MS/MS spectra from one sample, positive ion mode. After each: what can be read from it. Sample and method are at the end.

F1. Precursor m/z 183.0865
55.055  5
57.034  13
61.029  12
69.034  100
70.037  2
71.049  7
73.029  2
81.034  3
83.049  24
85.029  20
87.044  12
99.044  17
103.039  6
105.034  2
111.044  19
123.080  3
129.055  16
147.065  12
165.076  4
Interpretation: C6H14O6, [M+H]+: Mannitol or an isomer (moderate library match). OCC(O)C(O)C(O)C(O)CO No standard was run, so an isomer is possible. Belongs to Organooxygen compounds. It comes off at 6 s.
Annotated peaks: 55.055 = C4H7+; 57.034 = C3H5O+; 61.029 = C2H5O2+; 69.034 = C4H5O+; 71.049 = C4H7O+; 73.029 = C3H5O2+; 81.034 = C5H5O+; 83.049 = C5H7O+; 85.029 = C4H5O2+ (C2H10O4 lost); 87.044 = C4H7O2+ (C2H8O4 lost); 99.044 = C5H7O2+ (CH8O4 lost); 103.039 = C4H7O3+ (C2H8O3 lost); 111.044 = C6H7O2+ (H8O4 lost); 129.055 = C6H9O3+ (3 H2O lost); 147.065 = C6H11O4+ (2 H2O lost); 165.076 = C6H13O5+ (H2O lost)

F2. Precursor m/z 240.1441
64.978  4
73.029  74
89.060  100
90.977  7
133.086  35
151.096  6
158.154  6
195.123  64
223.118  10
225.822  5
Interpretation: Ion formula C9H22NO6+; adduct and structure open. Likely class: Carboxylic acids and derivatives. Confidence 1.00. It comes off at 13 s.
Annotated peaks: 73.029 = C3H5O2+; 89.060 = C4H9O2+; 133.086 = C6H13O3+; 151.096 = C6H15O4+ (C3H7NO2 lost); 195.123 = C8H19O5+ (CH3NO lost); 223.118 = C9H19O6+ (NH3 lost)

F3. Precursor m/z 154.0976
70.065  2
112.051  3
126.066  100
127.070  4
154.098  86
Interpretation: Ion formula C7H12N3O+; adduct and structure open. Confidence 1.00. It comes off at 15 s.
Annotated peaks: 126.066 = C5H8N3O+ (C2H4 lost); 154.098 = precursor

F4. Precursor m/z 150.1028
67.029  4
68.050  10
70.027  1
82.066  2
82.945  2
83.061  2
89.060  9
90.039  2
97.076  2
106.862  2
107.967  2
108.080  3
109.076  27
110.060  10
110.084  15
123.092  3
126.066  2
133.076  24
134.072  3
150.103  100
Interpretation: Ion formula C8H12N3+; adduct and structure open. Confidence 1.00. It comes off at 20 s.
Annotated peaks: 67.029 = C3H3N2+ (C5H9N lost); 68.050 = C4H6N+ (C4H6N2 lost); 82.066 = C5H8N+ (C3H4N2 lost); 83.061 = C4H7N2+ (C4H5N lost); 97.076 = C5H9N2+ (C3H3N lost); 108.080 = C7H10N+ (CH2N2 lost); 109.076 = C6H9N2+ (C2H3N lost); 123.092 = C7H11N2+ (HCN lost); 133.076 = C8H9N2+ (NH3 lost); 134.072 = C7H8N3+ (CH4 lost); 150.103 = precursor

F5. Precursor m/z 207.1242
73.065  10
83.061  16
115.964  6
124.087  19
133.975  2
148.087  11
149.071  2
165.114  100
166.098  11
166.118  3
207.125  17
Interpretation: Ion formula C10H15N4O+; adduct and structure open. Confidence 0.95. It comes off at 17 s.
Annotated peaks: 73.065 = C4H9O+; 83.061 = C4H7N2+; 124.087 = C6H10N3+ (C4H5NO lost); 148.087 = C8H10N3+ (C2H5NO lost); 165.114 = C8H13N4+ (C2H2O lost); 166.098 = C8H12N3O+ (C2H3N lost); 207.125 = precursor

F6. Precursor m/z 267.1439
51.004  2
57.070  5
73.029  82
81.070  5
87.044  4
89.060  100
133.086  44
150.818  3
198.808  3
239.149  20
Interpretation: C11H23O7+; most likely C11H22O7 as [M+H]+. No structure assigned. Likely class: Carboxylic acids and derivatives. Confidence 0.99. It comes off at 8 s.
Annotated peaks: 57.070 = C4H9+; 73.029 = C3H5O2+; 81.070 = C6H9+; 89.060 = C4H9O2+; 133.086 = C6H13O3+; 239.149 = C10H23O6+ (CO lost)
Chance of each structure for C11H22O7 [M+H]+: O=COCCOCCOCCOCCOCCO (in silico): 0.22; not listed: 0.78

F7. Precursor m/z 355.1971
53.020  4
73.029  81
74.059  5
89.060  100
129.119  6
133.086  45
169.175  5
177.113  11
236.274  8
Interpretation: C15H31O9+; most likely C15H30O9 as [M+H]+. No structure assigned. Likely class: Carboxylic acids and derivatives. Confidence 0.97. It comes off at 7 s.
Annotated peaks: 73.029 = C3H5O2+; 89.060 = C4H9O2+; 133.086 = C6H13O3+; 177.113 = C8H17O4+
Chance of each structure for C15H30O9 [M+H]+: O=COCCOCCOCCOCCOCCOCCOCCO (in silico): 0.22; not listed: 0.78

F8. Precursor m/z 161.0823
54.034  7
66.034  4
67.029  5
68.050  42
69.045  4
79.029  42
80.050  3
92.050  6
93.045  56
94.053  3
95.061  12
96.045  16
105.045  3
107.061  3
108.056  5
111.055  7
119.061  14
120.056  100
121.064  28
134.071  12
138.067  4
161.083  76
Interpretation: Ion formula C8H9N4+; adduct and structure open. Confidence 1.00. It comes off at 3 s.
Annotated peaks: 54.034 = C3H4N+; 67.029 = C3H3N2+ (C5H6N2 lost); 68.050 = C4H6N+ (C4H3N3 lost); 69.045 = C3H5N2+ (C5H4N2 lost); 79.029 = C4H3N2+ (C4H6N2 lost); 92.050 = C6H6N+ (C2H3N3 lost); 93.045 = C5H5N2+ (C3H4N2 lost); 95.061 = C5H7N2+ (C3H2N2 lost); 108.056 = C5H6N3+ (C3H3N lost); 119.061 = C7H7N2+ (CH2N2 lost); 120.056 = C6H6N3+ (C2H3N lost); 121.064 = C6H7N3+•; 134.071 = C7H8N3+ (HCN lost); 161.083 = precursor

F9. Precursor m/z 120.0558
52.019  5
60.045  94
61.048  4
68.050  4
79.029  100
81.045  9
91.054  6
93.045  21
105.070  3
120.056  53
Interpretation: Ion formula C6H6N3+; adduct and structure open. Confidence 1.00. It comes off at 5 s.
Annotated peaks: 52.019 = C3H2N+ (C3H4N2 lost); 79.029 = C4H3N2+ (C2H3N lost); 81.045 = C4H5N2+ (C2HN lost); 93.045 = C5H5N2+ (HCN lost); 120.056 = precursor

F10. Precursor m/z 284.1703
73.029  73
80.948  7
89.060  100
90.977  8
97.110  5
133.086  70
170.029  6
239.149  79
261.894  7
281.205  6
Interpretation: C11H26NO7+; most likely C11H22O7 as [M+NH4]+. No structure assigned. Likely class: Carboxylic acids and derivatives. Confidence 0.92. It comes off at 10 s.
Annotated peaks: 73.029 = C3H5O2+; 89.060 = C4H9O2+; 133.086 = C6H13O3+; 170.029 = C3H8NO7+; 239.149 = C10H23O6+ (CH3NO lost)
Chance of each structure for C11H22O7 [M+NH4]+: O=COCCOCCOCCOCCOCCO (in silico): 0.21; not listed: 0.79

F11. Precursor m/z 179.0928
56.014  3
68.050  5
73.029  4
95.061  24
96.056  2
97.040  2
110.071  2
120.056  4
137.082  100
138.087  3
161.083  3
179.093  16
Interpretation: Ion formula C8H11N4O+; adduct and structure open. Confidence 1.00. It comes off at 3 s.
Annotated peaks: 68.050 = C4H6N+; 95.061 = C5H7N2+ (C3H4N2O lost); 120.056 = C6H6N3+ (C2H5NO lost); 137.082 = C6H9N4+ (C2H2O lost); 179.093 = precursor

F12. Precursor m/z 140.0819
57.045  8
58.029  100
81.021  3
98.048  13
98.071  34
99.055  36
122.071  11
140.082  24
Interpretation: Ion formula C6H10N3O+; adduct and structure open. Confidence 1.00. It comes off at 3 s.
Annotated peaks: 57.045 = C2H5N2+ (C4H5NO lost); 58.029 = C2H4NO+ (C4H6N2 lost); 98.071 = C4H8N3+ (C2H2O lost); 99.055 = C4H7N2O+ (C2H3N lost); 122.071 = C6H8N3+ (H2O lost); 140.082 = precursor

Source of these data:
MS platform: Q Exactive
Sample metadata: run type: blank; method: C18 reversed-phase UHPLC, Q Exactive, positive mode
Data set: EMP 500 Metabolomics
